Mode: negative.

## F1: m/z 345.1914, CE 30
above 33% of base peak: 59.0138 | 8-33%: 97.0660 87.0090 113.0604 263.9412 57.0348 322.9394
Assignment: Composition C17H29O7-; not identified further. Estimated probability 0.98. It comes off at 5.9 min.
Assigned peaks: 57.0348: C3H5O- | 59.0138: C2H3O2- | 87.0090: C3H3O3- | 97.0660: C6H9O- | 113.0604: C6H9O2-

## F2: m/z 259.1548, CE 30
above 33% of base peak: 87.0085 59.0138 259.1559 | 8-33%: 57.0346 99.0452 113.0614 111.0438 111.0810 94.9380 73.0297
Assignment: Composition C13H23O5-; not identified further. Estimated probability 1.00. It comes off at 5.9 min.
Assigned peaks: 57.0346: C3H5O- | 59.0138: C2H3O2- | 73.0297: C3H5O2- loss of C10H18O3 | 87.0085: C3H3O3- loss of C10H20O2 | 99.0452: C5H7O2- loss of C8H16O3 | 111.0810: C7H11O- loss of C6H12O4 | 113.0614: C6H9O2- loss of C7H14O3 | 259.1559: C13H23O5- (precursor)

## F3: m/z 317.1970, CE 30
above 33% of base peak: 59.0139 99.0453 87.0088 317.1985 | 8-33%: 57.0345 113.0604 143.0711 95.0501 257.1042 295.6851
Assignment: Composition C16H29O6-; not identified further. Estimated probability 0.98. It comes off at 5.9 min.
Assigned peaks: 57.0345: C3H5O- | 59.0139: C2H3O2- | 87.0088: C3H3O3- | 95.0501: C6H7O- | 99.0453: C5H7O2- | 113.0604: C6H9O2- | 143.0711: C7H11O3- loss of C9H18O3 | 317.1985: C16H29O6- (precursor)

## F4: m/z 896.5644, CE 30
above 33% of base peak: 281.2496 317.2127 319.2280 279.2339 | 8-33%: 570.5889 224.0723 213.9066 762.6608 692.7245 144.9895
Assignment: No confident match or formula. It comes off at 5.9 min.

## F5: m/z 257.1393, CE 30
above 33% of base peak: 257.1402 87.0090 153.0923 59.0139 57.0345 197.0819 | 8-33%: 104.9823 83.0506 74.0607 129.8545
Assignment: Composition C13H21O5-; not identified further. Estimated probability 1.00. It comes off at 5.9 min.
Assigned peaks: 57.0345: C3H5O- | 59.0139: C2H3O2- loss of C11H18O3 | 83.0506: C5H7O- loss of C8H14O4 | 87.0090: C3H3O3- loss of C10H18O2 | 104.9823: C2HO5- loss of C11H20 | 153.0923: C9H13O2- loss of C4H8O3 | 197.0819: C10H13O4- loss of C3H8O | 257.1402: C13H21O5- (precursor)

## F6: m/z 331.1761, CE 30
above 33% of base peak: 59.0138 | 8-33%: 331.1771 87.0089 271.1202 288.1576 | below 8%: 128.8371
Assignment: Composition C16H27O7-; not identified further. Estimated probability 0.98. It comes off at 5.9 min.
Assigned peaks: 59.0138: C2H3O2- | 87.0089: C3H3O3- | 331.1771: C16H27O7- (precursor)

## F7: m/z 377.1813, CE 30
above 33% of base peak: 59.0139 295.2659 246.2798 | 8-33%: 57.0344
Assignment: Composition C17H29O9-; not identified further. Estimated probability 0.92. It comes off at 6.0 min.
Assigned peaks: 57.0344: C3H5O- | 59.0139: C2H3O2-

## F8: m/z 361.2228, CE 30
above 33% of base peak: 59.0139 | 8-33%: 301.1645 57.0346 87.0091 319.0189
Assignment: Composition C18H33O7-; not identified further. Estimated probability 0.99. It comes off at 6.0 min.
Assigned peaks: 57.0346: C3H5O- | 59.0139: C2H3O2- | 87.0091: C3H3O3-

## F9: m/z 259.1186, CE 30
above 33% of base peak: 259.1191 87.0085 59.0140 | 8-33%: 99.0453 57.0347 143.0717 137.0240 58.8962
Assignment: Composition C12H19O6-; not identified further. Estimated probability 1.00. It comes off at 6.0 min.
Assigned peaks: 57.0347: C3H5O- | 59.0140: C2H3O2- | 87.0085: C3H3O3- loss of C9H16O3 | 99.0453: C5H7O2- loss of C7H12O4 | 137.0240: C7H5O3- loss of C5H14O3 | 143.0717: C7H11O3- loss of C5H8O3 | 259.1191: C12H19O6- (precursor)

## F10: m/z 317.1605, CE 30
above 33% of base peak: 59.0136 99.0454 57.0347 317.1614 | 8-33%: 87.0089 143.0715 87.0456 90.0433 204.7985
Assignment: Composition C15H25O7-; not identified further. Estimated probability 0.92. It comes off at 6.0 min.
Assigned peaks: 57.0347: C3H5O- | 59.0136: C2H3O2- | 87.0089: C3H3O3- | 87.0456: C4H7O2- | 99.0454: C5H7O2- | 143.0715: C7H11O3- loss of C8H14O4 | 317.1614: C15H25O7- (precursor)

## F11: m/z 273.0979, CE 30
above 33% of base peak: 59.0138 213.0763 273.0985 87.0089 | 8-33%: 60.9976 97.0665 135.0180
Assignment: Composition C12H17O7-; not identified further. Estimated probability 0.99. It comes off at 6.0 min.
Assigned peaks: 59.0138: C2H3O2- | 87.0089: C3H3O3- loss of C9H14O4 | 97.0665: C6H9O- loss of C6H8O6 | 213.0763: C10H13O5- loss of C2H4O2 | 273.0985: C12H17O7- (precursor)

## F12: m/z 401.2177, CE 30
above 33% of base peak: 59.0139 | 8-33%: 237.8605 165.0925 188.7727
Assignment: Composition C20H33O8-; not identified further. Estimated probability 0.97. It comes off at 6.0 min.
Assigned peaks: 59.0139: C2H3O2- | 165.0925: C10H13O2-

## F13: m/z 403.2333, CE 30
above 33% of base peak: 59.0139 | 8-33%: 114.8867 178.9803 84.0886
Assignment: Composition C20H35O8-; not identified further. Estimated probability 0.91. It comes off at 6.0 min.
Assigned peaks: 59.0139: C2H3O2-

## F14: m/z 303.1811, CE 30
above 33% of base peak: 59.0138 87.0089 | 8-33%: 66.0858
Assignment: Composition C15H27O6-; not identified further. Estimated probability 0.93. It comes off at 6.0 min.
Assigned peaks: 59.0138: C2H3O2- | 87.0089: C3H3O3-

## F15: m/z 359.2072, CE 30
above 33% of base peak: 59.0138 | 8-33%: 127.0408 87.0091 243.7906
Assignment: Composition C18H31O7-; not identified further. Estimated probability 0.96. It comes off at 6.0 min.
Assigned peaks: 59.0138: C2H3O2- | 87.0091: C3H3O3- | 127.0408: C6H7O3-

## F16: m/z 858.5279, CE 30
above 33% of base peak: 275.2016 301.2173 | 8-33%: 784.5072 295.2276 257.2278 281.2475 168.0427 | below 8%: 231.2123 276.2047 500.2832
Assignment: Lipid PC 38:9 (C46H74NO8P, [M+CH3COO]-); chains and positions are not fixed. Estimated probability 0.95. It comes off at 6.0 min.
Assigned peaks: 168.0427: C4H11NO4P- | 231.2123: C17H27- | 257.2278: C19H29- | 275.2016: C18H27O2- | 295.2276: C18H31O3- | 301.2173: C20H29O2-

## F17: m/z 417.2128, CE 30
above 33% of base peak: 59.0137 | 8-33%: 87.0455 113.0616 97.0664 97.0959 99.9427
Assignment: Composition C20H33O9-; not identified further. Estimated probability 0.97. It comes off at 6.0 min.
Assigned peaks: 59.0137: C2H3O2- | 87.0455: C4H7O2- | 97.0664: C6H9O- | 113.0616: C6H9O2-

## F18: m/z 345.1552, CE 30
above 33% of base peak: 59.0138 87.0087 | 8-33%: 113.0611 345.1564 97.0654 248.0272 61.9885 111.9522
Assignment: Composition C16H25O8-; not identified further. Estimated probability 0.97. It comes off at 6.0 min.
Assigned peaks: 59.0138: C2H3O2- | 87.0087: C3H3O3- | 97.0654: C6H9O- | 113.0611: C6H9O2- | 345.1564: C16H25O8- (precursor)

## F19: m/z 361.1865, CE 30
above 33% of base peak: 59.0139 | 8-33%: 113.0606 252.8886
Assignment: Composition C17H29O8-; not identified further. Estimated probability 0.97. It comes off at 6.0 min.
Assigned peaks: 59.0139: C2H3O2- | 113.0606: C6H9O2-

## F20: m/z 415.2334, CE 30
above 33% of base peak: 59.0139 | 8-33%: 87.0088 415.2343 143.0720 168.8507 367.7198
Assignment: Composition C21H35O8-; not identified further. Estimated probability 0.92. It comes off at 6.0 min.
Assigned peaks: 59.0139: C2H3O2- | 87.0088: C3H3O3- | 143.0720: C7H11O3- | 415.2343: C21H35O8- (precursor)

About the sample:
Sample origin: Caenorhabditis elegans
Acquired on: Thermo Orbitrap ID-X Tribrid
Sample: material: whole worms (day 1 adults); time: day 1 adult; method: negative mode lipidomics, C18; medium: NGM plates with OP50, 51 mM NaCl; genotype: osm-8(dr170) ptr-23(dr180) double mutant; sample source: C.Elegans tissue
Study: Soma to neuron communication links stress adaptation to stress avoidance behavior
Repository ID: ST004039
